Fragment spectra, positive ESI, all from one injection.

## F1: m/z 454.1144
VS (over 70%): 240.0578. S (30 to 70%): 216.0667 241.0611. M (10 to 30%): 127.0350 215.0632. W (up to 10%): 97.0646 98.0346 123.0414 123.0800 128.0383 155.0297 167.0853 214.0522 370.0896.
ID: C22H18F2N5O2S+; most likely C22H17F2N5O2S as [M+H]+. No structure assigned. Estimated probability 0.97. Eluted at 8.8 min. Energy setting: 35.
Peak formulas, by exact mass: 97.0646 = C6H9O+ | 98.0346 = C3H4N3O+ | 123.0800 = C8H11O+ | 127.0350 = C7H5F2+ | 155.0297 = C8H5F2O+ | 215.0632 = C12H11N2S+ | 216.0667 = C10H7FN5+ | 241.0611 = C8H11N5O2S+• | 370.0896 = C21H10F2N5+ loss of CH8O2S

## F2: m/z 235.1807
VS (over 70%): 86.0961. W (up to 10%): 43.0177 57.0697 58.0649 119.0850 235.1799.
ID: C14H23N2O+; most likely C14H22N2O as [M+H]+. No structure assigned. Estimated probability 0.99. Eluted at 8.8 min. Energy setting: 35.
Peak formulas, by exact mass: 86.0961 = C5H12N+ loss of C9H11NO | 235.1799 = precursor

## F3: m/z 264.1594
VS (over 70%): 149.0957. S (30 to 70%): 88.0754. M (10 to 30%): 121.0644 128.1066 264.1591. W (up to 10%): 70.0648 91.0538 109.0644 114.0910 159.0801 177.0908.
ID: The ion is C15H22NO3+. Estimated probability 1.00. Eluted at 8.8 min. Energy setting: 35.
Peak formulas, by exact mass: 70.0648 = C4H8N+ loss of C11H14O3 | 88.0754 = C4H10NO+ loss of C11H12O2 | 109.0644 = C7H9O+ loss of C8H13NO2 | 121.0644 = C8H9O+ loss of C7H13NO2 | 128.1066 = C7H14NO+ loss of C8H8O2 | 149.0957 = C10H13O+ loss of C5H9NO2 | 264.1591 = precursor

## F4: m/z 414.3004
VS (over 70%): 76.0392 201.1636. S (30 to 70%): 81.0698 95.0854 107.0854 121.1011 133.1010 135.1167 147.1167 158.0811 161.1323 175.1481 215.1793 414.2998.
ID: The ion is C26H40NO3+. May be an in-source fragment. Estimated probability 1.00. Eluted at 8.8 min. Energy setting: 35.
Peak formulas, by exact mass: 76.0392 = C2H6NO2+ | 81.0698 = C6H9+ | 95.0854 = C7H11+ | 107.0854 = C8H11+ | 121.1011 = C9H13+ | 133.1010 = C10H13+ | 135.1167 = C10H15+ | 147.1167 = C11H15+ | 158.0811 = C7H12NO3+ | 161.1323 = C12H17+ | 175.1481 = C13H19+ | 201.1636 = C15H21+ | 215.1793 = C16H23+ loss of C10H17NO3 | 414.2998 = precursor

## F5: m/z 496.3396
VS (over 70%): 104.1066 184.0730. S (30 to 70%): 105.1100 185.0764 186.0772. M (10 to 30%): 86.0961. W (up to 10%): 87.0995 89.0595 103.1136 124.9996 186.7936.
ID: [M+H]+ of LPC 16:0, C24H50NO7P (rule-based lipid annotation). Branching and the place of the chain on the backbone are not determined. Eluted at 8.8 min. Energy setting: 35.
Peak formulas, by exact mass: 86.0961 = C5H12N+ | 104.1066 = C5H14NO+ | 124.9996 = C2H6O4P+ | 184.0730 = C5H15NO4P+

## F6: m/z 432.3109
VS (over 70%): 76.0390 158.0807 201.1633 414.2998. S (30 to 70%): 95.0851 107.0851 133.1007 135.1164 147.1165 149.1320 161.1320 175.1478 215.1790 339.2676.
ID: The ion is C26H42NO4+. May be an in-source fragment. Estimated probability 1.00. Eluted at 8.8 min. Energy setting: 35.
Peak formulas, by exact mass: 76.0390 = C2H6NO2+ | 95.0851 = C7H11+ | 107.0851 = C8H11+ | 133.1007 = C10H13+ | 135.1164 = C10H15+ | 147.1165 = C11H15+ | 149.1320 = C11H17+ | 158.0807 = C7H12NO3+ | 161.1320 = C12H17+ | 175.1478 = C13H19+ | 201.1633 = C15H21+ | 215.1790 = C16H23+ | 339.2676 = C24H35O+ loss of C2H7NO3 | 414.2998 = C26H40NO3+ loss of H2O

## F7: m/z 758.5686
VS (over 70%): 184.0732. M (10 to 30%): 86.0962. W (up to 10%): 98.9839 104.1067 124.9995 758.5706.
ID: phosphatidylcholine; PC 34:2; C42H80NO8P; [M+H]+. Sum composition; the individual chains are not resolved. Eluted at 8.8 min. Energy setting: 35.
Peak formulas, by exact mass: 86.0962 = C5H12N+ | 124.9995 = C2H6O4P+ | 184.0732 = C5H15NO4P+ | 758.5706 = precursor

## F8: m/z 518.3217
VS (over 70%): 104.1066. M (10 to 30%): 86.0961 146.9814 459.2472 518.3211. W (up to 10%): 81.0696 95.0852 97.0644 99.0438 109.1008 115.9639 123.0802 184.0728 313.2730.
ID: [M+Na]+ of LPC 16:0, C24H50NO7P; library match, given at the level the spectrum supports. The spectrum gives chain length, not branching or attachment site. Eluted at 8.8 min. Energy setting: 35.
Peak formulas, by exact mass: 81.0696 = C6H9+ | 86.0961 = C5H12N+ | 95.0852 = C7H11+ | 104.1066 = C5H14NO+ | 109.1008 = C8H13+ | 146.9814 = C2H5NaO4P+ | 313.2730 = C19H37O3+ | 459.2472 = C21H41NaO7P+ loss of C3H9N | 518.3211 = precursor

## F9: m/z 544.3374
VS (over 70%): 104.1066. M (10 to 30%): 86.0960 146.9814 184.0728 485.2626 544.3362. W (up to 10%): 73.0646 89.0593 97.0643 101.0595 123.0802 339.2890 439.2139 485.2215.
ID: [M+Na]+ of C26H52NO7P. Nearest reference: LPC 18:1; the fit is partial. Eluted at 8.8 min. Energy setting: 35.
Peak formulas, by exact mass: 86.0960 = C5H12N+ | 104.1066 = C5H14NO+ | 146.9814 = C2H5NaO4P+ | 339.2890 = C21H39O3+ | 485.2626 = C23H43NaO7P+ loss of C3H9N | 544.3362 = precursor

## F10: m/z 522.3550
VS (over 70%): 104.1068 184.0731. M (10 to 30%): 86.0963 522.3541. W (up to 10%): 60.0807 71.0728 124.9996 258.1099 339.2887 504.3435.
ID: Fragments are those of a lysophosphatidylcholine. Mass fits LPC 18:1, C26H52NO7P, as [M+H]+. Eluted at 8.8 min. Energy setting: 35.
Peak formulas, by exact mass: 60.0807 = C3H10N+ | 86.0963 = C5H12N+ | 104.1068 = C5H14NO+ | 124.9996 = C2H6O4P+ | 184.0731 = C5H15NO4P+ | 522.3541 = precursor

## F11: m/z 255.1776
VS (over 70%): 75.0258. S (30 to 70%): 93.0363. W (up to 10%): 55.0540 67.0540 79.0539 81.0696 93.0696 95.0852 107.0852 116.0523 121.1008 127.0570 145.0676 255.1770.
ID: The ion is best explained as C15H27OS+. Eluted at 8.8 min. Energy setting: 35.
Peak formulas, by exact mass: 55.0540 = C4H7+ | 67.0540 = C5H7+ loss of C10H20OS | 75.0258 = C3H7S+ loss of C12H20O | 79.0539 = C6H7+ loss of C9H20OS | 81.0696 = C6H9+ loss of C9H18OS | 93.0363 = C3H9OS+ loss of C12H18 | 93.0696 = C7H9+ loss of C8H18OS | 95.0852 = C7H11+ loss of C8H16OS | 107.0852 = C8H11+ loss of C7H16OS | 121.1008 = C9H13+ loss of C6H14OS | 127.0570 = C7H11S+ loss of C8H16O | 145.0676 = C7H13OS+ loss of C8H14 | 255.1770 = precursor

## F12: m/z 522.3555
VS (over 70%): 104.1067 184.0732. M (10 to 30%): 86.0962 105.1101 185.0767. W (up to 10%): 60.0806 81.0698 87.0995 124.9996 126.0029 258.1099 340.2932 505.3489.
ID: Lipid: LPC 18:1 (C26H52NO7P, [M+H]+). The chain is known only by its carbons and double bonds. Eluted at 8.8 min. Energy setting: 35.
Peak formulas, by exact mass: 60.0806 = C3H10N+ | 86.0962 = C5H12N+ | 104.1067 = C5H14NO+ | 124.9996 = C2H6O4P+ | 184.0732 = C5H15NO4P+

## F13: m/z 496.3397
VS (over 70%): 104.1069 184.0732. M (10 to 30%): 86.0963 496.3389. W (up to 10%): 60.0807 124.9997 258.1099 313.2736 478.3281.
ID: Level 3: LPC 16:0 | C24H50NO7P | [M+H]+. The spectrum gives chain length, not branching or attachment site. Eluted at 8.9 min. Energy setting: 35.
Peak formulas, by exact mass: 60.0807 = C3H10N+ | 86.0963 = C5H12N+ | 104.1069 = C5H14NO+ | 124.9997 = C2H6O4P+ | 184.0732 = C5H15NO4P+ | 496.3389 = precursor

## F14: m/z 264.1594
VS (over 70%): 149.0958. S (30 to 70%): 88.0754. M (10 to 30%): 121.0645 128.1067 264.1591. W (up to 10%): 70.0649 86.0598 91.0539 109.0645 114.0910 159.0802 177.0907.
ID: The ion is C15H22NO3+. Estimated probability 1.00. Eluted at 8.9 min. Energy setting: 35.
Peak formulas, by exact mass: 70.0649 = C4H8N+ loss of C11H14O3 | 88.0754 = C4H10NO+ loss of C11H12O2 | 109.0645 = C7H9O+ loss of C8H13NO2 | 121.0645 = C8H9O+ loss of C7H13NO2 | 128.1067 = C7H14NO+ loss of C8H8O2 | 149.0958 = C10H13O+ loss of C5H9NO2 | 264.1591 = precursor

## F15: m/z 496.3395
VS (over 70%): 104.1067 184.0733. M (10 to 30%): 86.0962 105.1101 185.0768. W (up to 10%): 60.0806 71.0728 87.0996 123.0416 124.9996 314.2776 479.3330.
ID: lysophosphatidylcholine; LPC 16:0; C24H50NO7P; [M+H]+. Eluted at 8.9 min. Energy setting: 35.
Peak formulas, by exact mass: 60.0806 = C3H10N+ | 86.0962 = C5H12N+ | 104.1067 = C5H14NO+ | 124.9996 = C2H6O4P+ | 184.0733 = C5H15NO4P+

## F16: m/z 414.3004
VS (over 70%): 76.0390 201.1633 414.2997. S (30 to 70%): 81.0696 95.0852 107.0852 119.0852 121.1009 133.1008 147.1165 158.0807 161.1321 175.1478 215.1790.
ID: The ion is C26H40NO3+. May be an in-source fragment. Estimated probability 1.00. Eluted at 8.9 min. Energy setting: 35.
Peak formulas, by exact mass: 76.0390 = C2H6NO2+ | 81.0696 = C6H9+ | 95.0852 = C7H11+ | 107.0852 = C8H11+ | 119.0852 = C9H11+ | 121.1009 = C9H13+ | 133.1008 = C10H13+ | 147.1165 = C11H15+ | 158.0807 = C7H12NO3+ | 161.1321 = C12H17+ | 175.1478 = C13H19+ | 201.1633 = C15H21+ | 215.1790 = C16H23+ loss of C10H17NO3 | 414.2997 = precursor

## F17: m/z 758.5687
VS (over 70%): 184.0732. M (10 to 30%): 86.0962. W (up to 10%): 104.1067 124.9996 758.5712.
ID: Lipid PC 34:2 (C42H80NO8P, [M+H]+); chains and positions are not fixed. Estimated probability 0.98. Eluted at 8.9 min. Energy setting: 35.
Peak formulas, by exact mass: 86.0962 = C5H12N+ | 124.9996 = C2H6O4P+ | 184.0732 = C5H15NO4P+ | 758.5712 = precursor

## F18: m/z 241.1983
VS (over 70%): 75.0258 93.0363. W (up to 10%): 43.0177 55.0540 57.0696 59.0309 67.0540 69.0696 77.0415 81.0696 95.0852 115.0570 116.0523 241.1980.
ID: No annotation. Eluted at 8.9 min. Energy setting: 35.

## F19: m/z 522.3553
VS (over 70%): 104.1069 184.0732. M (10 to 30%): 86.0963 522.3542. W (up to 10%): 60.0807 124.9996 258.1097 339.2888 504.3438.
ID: Lipid: LPC 18:1 (C26H52NO7P, [M+H]+). Double-bond position and branching are not determined. Eluted at 8.9 min. Energy setting: 35.
Peak formulas, by exact mass: 60.0807 = C3H10N+ | 86.0963 = C5H12N+ | 104.1069 = C5H14NO+ | 124.9996 = C2H6O4P+ | 184.0732 = C5H15NO4P+ | 522.3542 = precursor

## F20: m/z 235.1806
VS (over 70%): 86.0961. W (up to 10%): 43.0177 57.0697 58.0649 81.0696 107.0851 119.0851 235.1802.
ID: C14H23N2O+; most likely C14H22N2O as [M+H]+. No structure assigned. Estimated probability 0.99. Eluted at 8.9 min. Energy setting: 35.
Peak formulas, by exact mass: 58.0649 = C3H8N+ loss of C11H15NO | 86.0961 = C5H12N+ loss of C9H11NO | 235.1802 = precursor

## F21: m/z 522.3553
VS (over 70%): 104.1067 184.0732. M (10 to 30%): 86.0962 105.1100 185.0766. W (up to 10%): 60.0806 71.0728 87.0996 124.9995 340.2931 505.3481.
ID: Lipid: LPC 18:1 (C26H52NO7P, [M+H]+). Eluted at 8.9 min. Energy setting: 35.
Peak formulas, by exact mass: 60.0806 = C3H10N+ | 86.0962 = C5H12N+ | 104.1067 = C5H14NO+ | 124.9995 = C2H6O4P+ | 184.0732 = C5H15NO4P+

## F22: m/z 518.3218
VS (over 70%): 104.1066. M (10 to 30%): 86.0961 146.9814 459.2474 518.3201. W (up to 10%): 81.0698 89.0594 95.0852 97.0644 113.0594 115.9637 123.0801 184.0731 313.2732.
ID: LPC 16:0, C24H50NO7P, [M+Na]+ (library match). The spectrum gives chain length, not branching or attachment site. Eluted at 8.9 min. Energy setting: 35.
Peak formulas, by exact mass: 81.0698 = C6H9+ | 86.0961 = C5H12N+ | 95.0852 = C7H11+ | 104.1066 = C5H14NO+ | 146.9814 = C2H5NaO4P+ | 313.2732 = C19H37O3+ | 459.2474 = C21H41NaO7P+ loss of C3H9N | 518.3201 = precursor

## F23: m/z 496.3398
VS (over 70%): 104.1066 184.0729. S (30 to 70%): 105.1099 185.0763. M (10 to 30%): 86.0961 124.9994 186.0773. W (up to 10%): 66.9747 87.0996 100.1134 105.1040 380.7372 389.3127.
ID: Lipid: LPC 16:0 (C24H50NO7P, [M+H]+). The spectrum gives chain length, not branching or attachment site. Eluted at 8.9 min. Energy setting: 35.
Peak formulas, by exact mass: 86.0961 = C5H12N+ | 104.1066 = C5H14NO+ | 124.9994 = C2H6O4P+ | 184.0729 = C5H15NO4P+

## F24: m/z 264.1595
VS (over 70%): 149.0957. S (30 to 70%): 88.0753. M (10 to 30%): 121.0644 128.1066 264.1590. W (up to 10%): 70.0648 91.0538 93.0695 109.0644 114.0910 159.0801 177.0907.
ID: The ion is C15H22NO3+. Estimated probability 1.00. Eluted at 8.9 min. Energy setting: 35.
Peak formulas, by exact mass: 70.0648 = C4H8N+ loss of C11H14O3 | 88.0753 = C4H10NO+ loss of C11H12O2 | 109.0644 = C7H9O+ loss of C8H13NO2 | 121.0644 = C8H9O+ loss of C7H13NO2 | 128.1066 = C7H14NO+ loss of C8H8O2 | 149.0957 = C10H13O+ loss of C5H9NO2 | 264.1590 = precursor

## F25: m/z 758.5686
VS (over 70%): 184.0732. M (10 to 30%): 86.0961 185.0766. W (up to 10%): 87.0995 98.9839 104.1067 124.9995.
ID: Level 3: PC 34:2 | C42H80NO8P | [M+H]+. Eluted at 8.9 min. Energy setting: 35.
Peak formulas, by exact mass: 86.0961 = C5H12N+ | 124.9995 = C2H6O4P+ | 184.0732 = C5H15NO4P+

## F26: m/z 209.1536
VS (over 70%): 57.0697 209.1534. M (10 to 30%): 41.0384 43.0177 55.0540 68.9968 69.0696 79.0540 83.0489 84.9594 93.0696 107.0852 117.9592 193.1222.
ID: The ion is C13H21O2+. Estimated probability 0.99. Eluted at 8.9 min. Energy setting: 35.
Peak formulas, by exact mass: 41.0384 = C3H5+ loss of C10H16O2 | 43.0177 = C2H3O+ loss of C11H18O | 55.0540 = C4H7+ loss of C9H14O2 | 57.0697 = C4H9+ loss of C9H12O2 | 68.9968 = C3HO2+ loss of C10H20 | 69.0696 = C5H9+ loss of C8H12O2 | 79.0540 = C6H7+ loss of C7H14O2 | 83.0489 = C5H7O+ loss of C8H14O | 93.0696 = C7H9+ loss of C6H12O2 | 107.0852 = C8H11+ loss of C5H10O2 | 193.1222 = C12H17O2+ loss of CH4 | 209.1534 = precursor

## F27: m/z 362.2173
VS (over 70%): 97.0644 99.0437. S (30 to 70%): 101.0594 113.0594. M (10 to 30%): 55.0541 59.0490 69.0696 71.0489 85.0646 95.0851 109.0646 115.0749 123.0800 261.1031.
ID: C17H32NO7+; most likely C17H28O7 as [M+NH4]+. No structure assigned. Estimated probability 0.75. Eluted at 9.0 min. Energy setting: 35.
Peak formulas, by exact mass: 55.0541 = C4H7+ | 59.0490 = C3H7O+ | 69.0696 = C5H9+ | 71.0489 = C4H7O+ | 85.0646 = C5H9O+ | 95.0851 = C7H11+ | 97.0644 = C6H9O+ | 99.0437 = C5H7O2+ | 101.0594 = C5H9O2+ | 109.0646 = C7H9O+ | 113.0594 = C6H9O2+ | 115.0749 = C6H11O2+ | 123.0800 = C8H11O+

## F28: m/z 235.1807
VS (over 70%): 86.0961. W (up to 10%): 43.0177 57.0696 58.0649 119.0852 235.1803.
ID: C14H23N2O+; most likely C14H22N2O as [M+H]+. No structure assigned. Estimated probability 0.99. Eluted at 9.0 min. Energy setting: 35.
Peak formulas, by exact mass: 58.0649 = C3H8N+ loss of C11H15NO | 86.0961 = C5H12N+ loss of C9H11NO | 235.1803 = precursor

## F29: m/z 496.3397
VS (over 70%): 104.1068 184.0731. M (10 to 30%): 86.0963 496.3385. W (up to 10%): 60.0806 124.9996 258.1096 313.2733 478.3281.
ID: Lipid: LPC 16:0 (C24H50NO7P, [M+H]+). Branching and the place of the chain on the backbone are not determined. Eluted at 9.0 min. Energy setting: 35.
Peak formulas, by exact mass: 60.0806 = C3H10N+ | 86.0963 = C5H12N+ | 104.1068 = C5H14NO+ | 124.9996 = C2H6O4P+ | 184.0731 = C5H15NO4P+ | 496.3385 = precursor

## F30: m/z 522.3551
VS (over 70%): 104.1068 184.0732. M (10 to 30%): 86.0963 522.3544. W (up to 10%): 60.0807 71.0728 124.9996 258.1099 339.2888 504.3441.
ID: Fragments are those of a lysophosphatidylcholine. Mass fits LPC 18:1, C26H52NO7P, as [M+H]+. Eluted at 9.0 min. Energy setting: 35.
Peak formulas, by exact mass: 86.0963 = C5H12N+ | 104.1068 = C5H14NO+ | 124.9996 = C2H6O4P+ | 184.0732 = C5H15NO4P+ | 522.3544 = precursor

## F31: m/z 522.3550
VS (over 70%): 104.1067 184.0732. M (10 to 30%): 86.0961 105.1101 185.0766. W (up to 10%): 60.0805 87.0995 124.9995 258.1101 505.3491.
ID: [M+H]+ of LPC 18:1, C26H52NO7P (rule-based lipid annotation). The chain is known only by its carbons and double bonds. Eluted at 9.0 min. Energy setting: 35.
Peak formulas, by exact mass: 60.0805 = C3H10N+ | 86.0961 = C5H12N+ | 104.1067 = C5H14NO+ | 124.9995 = C2H6O4P+ | 184.0732 = C5H15NO4P+

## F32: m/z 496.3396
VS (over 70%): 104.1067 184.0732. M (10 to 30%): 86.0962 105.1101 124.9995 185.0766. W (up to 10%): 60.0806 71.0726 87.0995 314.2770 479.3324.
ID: LPC 16:0, C24H50NO7P, [M+H]+; lysophosphatidylcholine by its class-specific fragments. Branching and the place of the chain on the backbone are not determined. Eluted at 9.0 min. Energy setting: 35.
Peak formulas, by exact mass: 60.0806 = C3H10N+ | 86.0962 = C5H12N+ | 104.1067 = C5H14NO+ | 124.9995 = C2H6O4P+ | 184.0732 = C5H15NO4P+

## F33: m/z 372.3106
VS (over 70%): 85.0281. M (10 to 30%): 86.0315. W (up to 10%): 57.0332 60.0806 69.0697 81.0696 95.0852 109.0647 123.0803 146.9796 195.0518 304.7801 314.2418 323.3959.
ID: Level 3: C21H41NO4 | [M+H]+ | CAR 14:0 or isomer. Branching and the place of the chain on the backbone are not determined. Eluted at 9.0 min. Energy setting: 35.
Peak formulas, by exact mass: 57.0332 = C3H5O+ | 60.0806 = C3H10N+ | 81.0696 = C6H9+ | 85.0281 = C4H5O2+ | 95.0852 = C7H11+

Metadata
Source: Homo sapiens
Acquired on: Thermo Orbitrap Fusion Lumos Tribrid
Method: reversed-phase positive
Material: bone marrow serum
Treatment: CD19 CAR T cell therapy
Clinical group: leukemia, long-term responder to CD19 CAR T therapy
Time: day 28 after CAR T infusion
This injection: outcome: Long-term responders
Data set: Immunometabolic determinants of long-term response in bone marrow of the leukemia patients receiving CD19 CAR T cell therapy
